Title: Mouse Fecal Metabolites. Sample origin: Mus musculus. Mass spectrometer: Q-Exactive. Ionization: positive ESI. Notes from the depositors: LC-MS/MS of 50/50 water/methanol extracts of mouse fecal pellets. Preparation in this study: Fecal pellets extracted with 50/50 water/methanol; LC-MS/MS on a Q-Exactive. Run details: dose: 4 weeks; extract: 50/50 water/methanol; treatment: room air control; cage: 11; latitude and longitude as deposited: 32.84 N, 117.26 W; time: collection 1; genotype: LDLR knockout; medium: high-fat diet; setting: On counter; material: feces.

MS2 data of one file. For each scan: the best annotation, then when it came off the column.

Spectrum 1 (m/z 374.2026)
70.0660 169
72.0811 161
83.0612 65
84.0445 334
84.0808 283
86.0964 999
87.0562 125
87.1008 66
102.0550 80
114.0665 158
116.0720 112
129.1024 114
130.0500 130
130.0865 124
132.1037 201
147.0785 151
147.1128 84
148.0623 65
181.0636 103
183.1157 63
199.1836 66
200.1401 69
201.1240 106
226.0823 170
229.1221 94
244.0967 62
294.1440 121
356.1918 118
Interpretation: C15H28N5O6+; most likely C15H27N5O6 as [M+H]+. No structure assigned. Confidence 0.96. Observed at 51 s.
Annotated peaks: 356.1918 = C15H26N5O5+; 294.1440 = C14H20N3O4+; 226.0823 = C9H12N3O4+; 201.1240 = C9H17N2O3+; 200.1401 = C9H18N3O2+; 148.0623 = C6H6N5+; 147.1128 = C6H15N2O2+; 130.0865 = C6H12NO2+; 130.0500 = C5H8NO3+; 129.1024 = C6H13N2O+; 114.0665 = C4H8N3O+; 102.0550 = C4H8NO2+; 87.0562 = C3H7N2O+; 86.0964 = C5H12N+; 84.0808 = C5H10N+; 84.0445 = C4H6NO+; 83.0612 = C4H7N2+; 72.0811 = C4H10N+; 70.0660 = C4H8N+

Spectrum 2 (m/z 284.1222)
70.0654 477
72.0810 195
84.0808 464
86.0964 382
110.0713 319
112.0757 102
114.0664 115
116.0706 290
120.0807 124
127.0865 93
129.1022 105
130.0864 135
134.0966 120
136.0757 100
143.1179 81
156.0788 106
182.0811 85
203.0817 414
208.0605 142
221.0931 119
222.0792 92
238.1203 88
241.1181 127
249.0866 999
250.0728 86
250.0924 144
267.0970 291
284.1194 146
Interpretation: Composition C12H18N3O5+; not identified further. Confidence 0.99. Observed at 59 s.
Annotated peaks: 267.0970 = C12H15N2O5+; 249.0866 = C12H13N2O4+; 241.1181 = C11H17N2O4+; 238.1203 = C11H16N3O3+; 221.0931 = C11H13N2O3+; 208.0605 = C10H10NO4+; 203.0817 = C11H11N2O2+; 182.0811 = C9H12NO3+; 143.1179 = C7H15N2O+; 136.0757 = C8H10NO+; 134.0966 = C9H12N+; 130.0864 = C6H12NO2+; 129.1022 = C6H13N2O+; 127.0865 = C6H11N2O+; 120.0807 = C8H10N+; 116.0706 = C5H10NO2+; 114.0664 = C4H8N3O+; 110.0713 = C5H8N3+; 86.0964 = C5H12N+; 84.0808 = C5H10N+; 72.0810 = C4H10N+; 70.0654 = C4H8N+

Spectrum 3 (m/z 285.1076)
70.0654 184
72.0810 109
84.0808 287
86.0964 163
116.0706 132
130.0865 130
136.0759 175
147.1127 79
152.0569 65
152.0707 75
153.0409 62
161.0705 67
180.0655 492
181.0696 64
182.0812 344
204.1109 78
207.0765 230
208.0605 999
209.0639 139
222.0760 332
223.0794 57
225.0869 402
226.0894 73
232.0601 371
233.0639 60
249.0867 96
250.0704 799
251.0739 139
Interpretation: Composition C12H17N2O6+; not identified further. Confidence 0.99. Observed at 48 s.
Annotated peaks: 250.0704 = C12H12NO5+; 249.0867 = C12H13N2O4+; 232.0601 = C12H10NO4+; 225.0869 = C10H13N2O4+; 222.0760 = C11H12NO4+; 208.0605 = C10H10NO4+; 207.0765 = C10H11N2O3+; 182.0812 = C9H12NO3+; 180.0655 = C9H10NO3+; 161.0705 = C9H9N2O+; 152.0707 = C8H10NO2+; 136.0759 = C8H10NO+; 130.0865 = C6H12NO2+; 116.0706 = C5H10NO2+; 86.0964 = C5H12N+; 84.0808 = C5H10N+; 72.0810 = C4H10N+; 70.0654 = C4H8N+

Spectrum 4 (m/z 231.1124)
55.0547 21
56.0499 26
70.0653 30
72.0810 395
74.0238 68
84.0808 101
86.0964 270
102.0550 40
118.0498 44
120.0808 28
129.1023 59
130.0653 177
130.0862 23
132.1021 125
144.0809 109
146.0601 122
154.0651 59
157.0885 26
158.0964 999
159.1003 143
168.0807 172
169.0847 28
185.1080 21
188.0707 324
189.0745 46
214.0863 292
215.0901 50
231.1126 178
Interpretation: Tentative: Tetrahydroharman-3-carboxylic acid (C13H14N2O2, [M+H]+), CC1NC(C(=O)O)Cc2c1[nH]c1ccccc21, or a close isomer. Observed at 108 s.
Annotated peaks: 231.1126 = C13H15N2O2+ precursor; 214.0863 = C13H12NO2+; 188.0707 = C11H10NO2+; 185.1080 = C12H13N2+; 168.0807 = C12H10N+; 158.0964 = C11H12N+; 154.0651 = C11H8N+; 146.0601 = C9H8NO+; 144.0809 = C10H10N+; 130.0653 = C9H8N+; 102.0550 = C4H8NO2+; 74.0238 = C2H4NO2+; 56.0499 = C3H6N+

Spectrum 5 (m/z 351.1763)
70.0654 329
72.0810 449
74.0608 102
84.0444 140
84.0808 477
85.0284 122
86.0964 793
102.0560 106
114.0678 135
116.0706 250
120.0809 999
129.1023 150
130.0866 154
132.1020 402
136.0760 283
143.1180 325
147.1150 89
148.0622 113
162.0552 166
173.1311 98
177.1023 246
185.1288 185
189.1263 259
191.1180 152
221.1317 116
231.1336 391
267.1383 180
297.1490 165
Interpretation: C14H27N2O8+; most likely C14H26N2O8 as [M+H]+. No structure assigned. Confidence 0.95. Observed at 55 s.
Annotated peaks: 231.1336 = C10H19N2O4+; 191.1180 = C11H15N2O+; 189.1263 = C13H17O+; 185.1288 = C9H17N2O2+; 177.1023 = C10H13N2O+; 173.1311 = C13H17+; 162.0552 = C9H8NO2+; 143.1180 = C7H15N2O+; 136.0760 = C8H10NO+; 132.1020 = C6H14NO2+; 130.0866 = C6H12NO2+; 129.1023 = C6H13N2O+; 120.0809 = C8H10N+; 116.0706 = C5H10NO2+; 102.0560 = C4H8NO2+; 86.0964 = C5H12N+; 85.0284 = C4H5O2+; 84.0808 = C5H10N+; 84.0444 = C4H6NO+; 74.0608 = C3H8NO+; 72.0810 = C4H10N+; 70.0654 = C4H8N+

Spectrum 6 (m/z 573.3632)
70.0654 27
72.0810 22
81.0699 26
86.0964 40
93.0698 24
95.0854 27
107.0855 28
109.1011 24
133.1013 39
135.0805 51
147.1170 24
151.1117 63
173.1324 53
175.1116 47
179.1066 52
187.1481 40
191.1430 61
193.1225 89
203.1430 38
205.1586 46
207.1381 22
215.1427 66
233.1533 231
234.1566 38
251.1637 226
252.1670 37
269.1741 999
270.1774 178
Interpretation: Composition C30H53O10+; not identified further. Confidence 0.95. Observed at 122 s.
Annotated peaks: 269.1741 = C15H25O4+; 251.1637 = C15H23O3+; 233.1533 = C15H21O2+; 215.1427 = C15H19O+; 205.1586 = C14H21O+; 193.1225 = C12H17O2+; 191.1430 = C13H19O+; 187.1481 = C14H19+; 179.1066 = C11H15O2+; 175.1116 = C12H15O+; 173.1324 = C13H17+; 151.1117 = C10H15O+; 135.0805 = C9H11O+

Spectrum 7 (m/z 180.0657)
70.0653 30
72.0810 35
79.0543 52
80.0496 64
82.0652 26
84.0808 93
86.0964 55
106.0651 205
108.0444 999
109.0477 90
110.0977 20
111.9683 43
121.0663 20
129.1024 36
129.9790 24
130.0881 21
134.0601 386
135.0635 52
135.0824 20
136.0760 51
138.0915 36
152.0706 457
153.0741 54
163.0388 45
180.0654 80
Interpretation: Composition C9H10NO3+; not identified further. Confidence 1.00. Observed at 70 s.
Annotated peaks: 180.0654 = C9H10NO3+ precursor; 163.0388 = C9H7O3+; 152.0706 = C8H10NO2+; 136.0760 = C8H10NO+; 134.0601 = C8H8NO+; 108.0444 = C6H6NO+; 106.0651 = C7H8N+; 80.0496 = C5H6N+; 79.0543 = C6H7+
Possible structures (probability): 17% 2-[2-formyl-5-(hydroxymethyl)pyrrol-1-yl]propanoic acid, CC(C(=O)O)n1c(C=O)ccc1CO as [M+H-H2O]+ (in silico); 4% CC1C(=O)OCc2ccc(C=O)n21 as [M+H]+; 79% none of these

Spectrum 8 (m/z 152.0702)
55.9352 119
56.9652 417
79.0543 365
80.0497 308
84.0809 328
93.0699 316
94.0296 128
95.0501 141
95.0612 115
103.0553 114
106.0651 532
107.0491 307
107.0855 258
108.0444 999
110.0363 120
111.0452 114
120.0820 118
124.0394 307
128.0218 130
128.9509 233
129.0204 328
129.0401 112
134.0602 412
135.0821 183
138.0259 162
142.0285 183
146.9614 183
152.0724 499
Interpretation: Composition C8H10NO2+; not identified further. May be an in-source fragment. Confidence 1.00. Observed at 88 s.
Annotated peaks: 152.0724 = C8H10NO2+ precursor; 134.0602 = C8H8NO+; 124.0394 = C6H6NO2+; 111.0452 = C6H7O2+; 108.0444 = C6H6NO+; 107.0491 = C7H7O+; 106.0651 = C7H8N+; 95.0501 = C6H7O+; 94.0296 = C5H4NO+; 93.0699 = C7H9+; 80.0497 = C5H6N+; 79.0543 = C6H7+

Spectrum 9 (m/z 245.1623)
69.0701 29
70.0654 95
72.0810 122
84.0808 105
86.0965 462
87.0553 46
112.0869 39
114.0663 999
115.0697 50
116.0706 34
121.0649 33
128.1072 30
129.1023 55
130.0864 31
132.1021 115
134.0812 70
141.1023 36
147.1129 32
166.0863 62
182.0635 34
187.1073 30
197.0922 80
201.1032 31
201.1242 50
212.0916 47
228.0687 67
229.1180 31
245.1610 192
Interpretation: C10H21N4O3+; most likely C10H20N4O3 as [M+H]+. No structure assigned. Likely class: Carboxylic acids and derivatives. Confidence 0.97. Observed at 62 s.
Annotated peaks: 245.1610 = C10H21N4O3+ precursor; 201.1242 = C9H17N2O3+; 166.0863 = C9H12NO2+; 134.0812 = C5H12NO3+; 132.1021 = C6H14NO2+; 129.1023 = C6H13N2O+; 114.0663 = C4H8N3O+; 87.0553 = C3H7N2O+; 86.0965 = C5H12N+; 84.0808 = C5H10N+; 72.0810 = C4H10N+; 70.0654 = C4H8N+

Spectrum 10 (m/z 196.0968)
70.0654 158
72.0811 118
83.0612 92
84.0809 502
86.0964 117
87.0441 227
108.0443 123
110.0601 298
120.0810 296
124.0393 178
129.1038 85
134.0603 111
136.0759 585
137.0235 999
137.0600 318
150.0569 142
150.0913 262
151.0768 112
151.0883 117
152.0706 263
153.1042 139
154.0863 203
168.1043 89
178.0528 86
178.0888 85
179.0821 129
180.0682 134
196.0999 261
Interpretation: C10H14NO3+; most likely C10H13NO3 as [M+H]+. No structure assigned. Confidence 0.85. Observed at 74 s.
Annotated peaks: 154.0863 = C8H12NO2+; 152.0706 = C8H10NO2+; 150.0913 = C9H12NO+; 137.0600 = C8H9O2+; 137.0235 = C7H5O3+; 136.0759 = C8H10NO+; 134.0603 = C8H8NO+; 124.0393 = C6H6NO2+; 120.0810 = C8H10N+; 110.0601 = C6H8NO+; 108.0443 = C6H6NO+; 87.0441 = C4H7O2+; 84.0809 = C5H10N+; 72.0811 = C4H10N+; 70.0654 = C4H8N+
Possible structures for C10H13NO3 [M+H]+ (probability): 20% N-Acetyldopamine, CC(=O)NCCc1ccc(O)c(O)c1; 5% 8a-hydroxy-4,7-dimethyl-2,3-dihydro-1,4-benzoxazin-6-one, CC1=CC2(O)OCCN(C)C2=CC1=O; 75% none of these

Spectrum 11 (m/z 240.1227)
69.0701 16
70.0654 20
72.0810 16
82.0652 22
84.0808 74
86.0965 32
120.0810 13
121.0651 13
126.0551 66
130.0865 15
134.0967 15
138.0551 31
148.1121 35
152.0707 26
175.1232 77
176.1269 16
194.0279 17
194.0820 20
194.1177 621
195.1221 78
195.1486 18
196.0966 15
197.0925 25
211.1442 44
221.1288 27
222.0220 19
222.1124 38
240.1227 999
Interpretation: C12H18NO4+; most likely C12H17NO4 as [M+H]+. No structure assigned. Likely class: Carboxylic acids and derivatives. Confidence 0.97. Observed at 121 s.
Annotated peaks: 240.1227 = C12H18NO4+ precursor; 222.1124 = C12H16NO3+; 194.1177 = C11H16NO2+; 152.0707 = C8H10NO2+; 148.1121 = C10H14N+; 138.0551 = C7H8NO2+; 126.0551 = C6H8NO2+; 86.0965 = C5H12N+; 84.0808 = C5H10N+

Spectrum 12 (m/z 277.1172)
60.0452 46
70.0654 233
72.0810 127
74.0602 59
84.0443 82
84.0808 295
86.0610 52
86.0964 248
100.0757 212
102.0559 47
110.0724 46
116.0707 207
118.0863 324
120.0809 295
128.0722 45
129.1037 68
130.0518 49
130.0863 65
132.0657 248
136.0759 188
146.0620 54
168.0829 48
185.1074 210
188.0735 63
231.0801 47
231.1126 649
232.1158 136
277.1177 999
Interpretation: Tentative composition C14H17N2O4+. Confidence 0.50. Observed at 57 s.
Annotated peaks: 277.1177 = C14H17N2O4+ precursor; 231.1126 = C13H15N2O2+; 185.1074 = C12H13N2+; 136.0759 = C8H10NO+; 132.0657 = C5H10NO3+; 130.0863 = C6H12NO2+; 120.0809 = C8H10N+; 118.0863 = C5H12NO2+; 116.0707 = C5H10NO2+; 102.0559 = C4H8NO2+; 100.0757 = C5H10NO+; 86.0964 = C5H12N+; 86.0610 = C4H8NO+; 84.0808 = C5H10N+; 84.0443 = C4H6NO+; 74.0602 = C3H8NO+; 72.0810 = C4H10N+; 70.0654 = C4H8N+; 60.0452 = C2H6NO+

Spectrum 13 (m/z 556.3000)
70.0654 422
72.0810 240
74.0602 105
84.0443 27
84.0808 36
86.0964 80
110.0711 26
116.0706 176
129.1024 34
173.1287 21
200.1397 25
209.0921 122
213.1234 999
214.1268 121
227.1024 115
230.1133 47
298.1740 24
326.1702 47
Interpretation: C25H42N5O9+; most likely C25H41N5O9 as [M+H]+. No structure assigned. Likely class: Polypeptides. Confidence 0.98. Observed at 112 s.
Annotated peaks: 326.1702 = C15H24N3O5+; 230.1133 = C9H16N3O4+; 227.1024 = C10H15N2O4+; 213.1234 = C10H17N2O3+; 209.0921 = C10H13N2O3+; 116.0706 = C5H10NO2+; 86.0964 = C5H12N+; 74.0602 = C3H8NO+; 72.0810 = C4H10N+; 70.0654 = C4H8N+
Possible structures for C25H41N5O9 [M+H]+ (probability): 20% CC(=O)NC(C(=O)NC(C(=O)NC(C(=O)N1CCCC1C(=O)N1CCCC1C(=O)O)C(C)C)C(C)O)C(C)O (in silico); 80% none of these

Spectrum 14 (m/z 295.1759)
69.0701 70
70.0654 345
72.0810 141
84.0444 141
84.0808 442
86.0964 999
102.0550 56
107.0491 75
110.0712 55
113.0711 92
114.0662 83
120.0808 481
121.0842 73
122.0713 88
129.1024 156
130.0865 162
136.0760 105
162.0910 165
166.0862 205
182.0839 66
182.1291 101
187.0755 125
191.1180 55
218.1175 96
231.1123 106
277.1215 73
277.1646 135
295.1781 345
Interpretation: Tentative composition C14H23N4O3+. Confidence 0.53. Observed at 59 s.
Annotated peaks: 295.1781 = C14H23N4O3+ precursor; 277.1646 = C14H21N4O2+; 231.1123 = C13H15N2O2+; 218.1175 = C13H16NO2+; 191.1180 = C11H15N2O+; 187.0755 = C12H11O2+; 182.1291 = C9H16N3O+; 166.0862 = C9H12NO2+; 162.0910 = C10H12NO+; 136.0760 = C8H10NO+; 130.0865 = C6H12NO2+; 129.1024 = C6H13N2O+; 122.0713 = C6H8N3+; 120.0808 = C8H10N+; 114.0662 = C4H8N3O+; 113.0711 = C5H9N2O+; 110.0712 = C5H8N3+; 107.0491 = C7H7O+; 102.0550 = C4H8NO2+; 86.0964 = C5H12N+; 84.0808 = C5H10N+; 84.0444 = C4H6NO+; 72.0810 = C4H10N+; 70.0654 = C4H8N+; 69.0701 = C5H9+

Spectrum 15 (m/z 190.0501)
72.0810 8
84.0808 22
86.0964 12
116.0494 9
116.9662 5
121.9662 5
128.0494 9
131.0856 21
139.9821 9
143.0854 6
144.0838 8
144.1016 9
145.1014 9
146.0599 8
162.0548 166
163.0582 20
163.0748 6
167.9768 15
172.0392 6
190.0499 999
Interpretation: C10H8NO3+; most likely C10H7NO3 as [M+H]+. No structure assigned. Confidence 0.96. Observed at 78 s.
Annotated peaks: 190.0499 = C10H8NO3+ precursor; 162.0548 = C9H8NO2+; 146.0599 = C9H8NO+; 128.0494 = C9H6N+; 116.0494 = C8H6N+
Possible structures for C10H7NO3 [M+H]+ (probability): 37% Kynurenic acid, O=C(O)c1cc(=O)c2ccccc2[nH]1; 16% 8-hydroxy-2-quinolinecarboxylic acid, O=C(O)c1ccc2cccc(O)c2n1; 6% 3-Hydroxyquinoline-2-carboxylic acid, O=C(O)c1nc2ccccc2cc1O; 41% none of these

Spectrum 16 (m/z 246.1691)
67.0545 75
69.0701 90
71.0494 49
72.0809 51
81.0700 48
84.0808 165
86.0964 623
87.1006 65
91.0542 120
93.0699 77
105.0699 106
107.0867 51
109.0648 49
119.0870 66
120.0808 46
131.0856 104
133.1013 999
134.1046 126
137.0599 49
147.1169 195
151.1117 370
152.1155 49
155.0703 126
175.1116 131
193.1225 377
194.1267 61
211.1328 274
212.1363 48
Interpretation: Composition C12H24NO4+; not identified further. Confidence 1.00. Observed at 128 s.
Annotated peaks: 211.1328 = C12H19O3+; 193.1225 = C12H17O2+; 175.1116 = C12H15O+; 151.1117 = C10H15O+; 147.1169 = C11H15+; 133.1013 = C10H13+; 131.0856 = C10H11+; 109.0648 = C7H9O+; 107.0867 = C8H11+; 105.0699 = C8H9+; 93.0699 = C7H9+; 91.0542 = C7H7+; 81.0700 = C6H9+; 71.0494 = C4H7O+; 69.0701 = C5H9+; 67.0545 = C5H7+

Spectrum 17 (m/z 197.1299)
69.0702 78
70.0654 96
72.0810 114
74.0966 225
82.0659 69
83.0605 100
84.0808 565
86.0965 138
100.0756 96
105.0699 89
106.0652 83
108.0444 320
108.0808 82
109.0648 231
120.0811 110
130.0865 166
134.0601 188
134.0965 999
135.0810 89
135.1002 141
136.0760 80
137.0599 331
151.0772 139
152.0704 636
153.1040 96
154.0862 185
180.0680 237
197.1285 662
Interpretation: Composition C10H17N2O2+; not identified further. Confidence 0.92. Observed at 89 s.
Annotated peaks: 197.1285 = C10H17N2O2+ precursor; 154.0862 = C8H12NO2+; 152.0704 = C8H10NO2+; 137.0599 = C8H9O2+; 136.0760 = C8H10NO+; 135.0810 = C9H11O+; 134.0965 = C9H12N+; 134.0601 = C8H8NO+; 130.0865 = C6H12NO2+; 120.0811 = C8H10N+; 109.0648 = C7H9O+; 108.0808 = C7H10N+; 108.0444 = C6H6NO+; 106.0652 = C7H8N+; 105.0699 = C8H9+; 100.0756 = C5H10NO+; 86.0965 = C5H12N+; 84.0808 = C5H10N+; 83.0605 = C4H7N2+; 82.0659 = C5H8N+; 74.0966 = C4H12N+; 72.0810 = C4H10N+; 70.0654 = C4H8N+; 69.0702 = C5H9+

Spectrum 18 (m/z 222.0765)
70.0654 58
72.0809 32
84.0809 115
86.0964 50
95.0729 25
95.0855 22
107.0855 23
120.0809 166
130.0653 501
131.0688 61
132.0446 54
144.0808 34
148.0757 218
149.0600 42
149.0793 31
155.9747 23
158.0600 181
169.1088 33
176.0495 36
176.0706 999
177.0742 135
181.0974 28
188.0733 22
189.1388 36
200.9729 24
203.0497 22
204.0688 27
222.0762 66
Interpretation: C11H12NO4+; most likely C11H11NO4 as [M+H]+. No structure assigned. Confidence 0.91. Observed at 117 s.
Annotated peaks: 222.0762 = C11H12NO4+ precursor; 176.0706 = C10H10NO2+; 158.0600 = C10H8NO+; 149.0600 = C9H9O2+; 148.0757 = C9H10NO+; 132.0446 = C8H6NO+; 130.0653 = C9H8N+; 120.0809 = C8H10N+; 70.0654 = C4H8N+

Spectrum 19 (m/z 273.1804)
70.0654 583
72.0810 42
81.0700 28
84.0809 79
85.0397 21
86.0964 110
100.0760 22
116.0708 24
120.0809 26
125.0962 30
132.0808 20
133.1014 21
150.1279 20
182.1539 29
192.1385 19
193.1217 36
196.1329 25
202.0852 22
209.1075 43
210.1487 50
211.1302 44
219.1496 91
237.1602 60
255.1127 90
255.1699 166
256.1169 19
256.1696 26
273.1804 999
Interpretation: Tentative composition C13H25N2O4+. Confidence 0.78. Observed at 124 s.
Annotated peaks: 273.1804 = C13H25N2O4+ precursor; 255.1699 = C13H23N2O3+; 237.1602 = C13H21N2O2+; 219.1496 = C13H19N2O+; 210.1487 = C12H20NO2+; 196.1329 = C11H18NO2+; 193.1217 = C12H17O2+; 182.1539 = C11H20NO+; 125.0962 = C8H13O+; 120.0809 = C8H10N+; 116.0708 = C5H10NO2+; 86.0964 = C5H12N+; 84.0809 = C5H10N+; 81.0700 = C6H9+; 72.0810 = C4H10N+; 70.0654 = C4H8N+

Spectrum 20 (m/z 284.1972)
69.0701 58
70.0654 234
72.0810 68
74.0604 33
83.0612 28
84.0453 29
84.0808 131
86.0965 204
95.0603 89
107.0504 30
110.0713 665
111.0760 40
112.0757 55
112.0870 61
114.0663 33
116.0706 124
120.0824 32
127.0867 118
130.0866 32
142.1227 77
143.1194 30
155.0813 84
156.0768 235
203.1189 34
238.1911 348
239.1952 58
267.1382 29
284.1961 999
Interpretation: C14H26N3O3+; most likely C14H25N3O3 as [M+H]+. No structure assigned. Confidence 0.71. Observed at 84 s.
Annotated peaks: 284.1961 = C14H26N3O3+ precursor; 238.1911 = C13H24N3O+; 203.1189 = C12H15N2O+; 156.0768 = C6H10N3O2+; 155.0813 = C7H11N2O2+; 142.1227 = C8H16NO+; 130.0866 = C6H12NO2+; 127.0867 = C6H11N2O+; 116.0706 = C5H10NO2+; 114.0663 = C4H8N3O+; 112.0870 = C5H10N3+; 110.0713 = C5H8N3+; 107.0504 = C7H7O+; 95.0603 = C5H7N2+; 86.0965 = C5H12N+; 84.0808 = C5H10N+; 84.0453 = C4H6NO+; 83.0612 = C4H7N2+; 74.0604 = C3H8NO+; 72.0810 = C4H10N+; 70.0654 = C4H8N+; 69.0701 = C5H9+
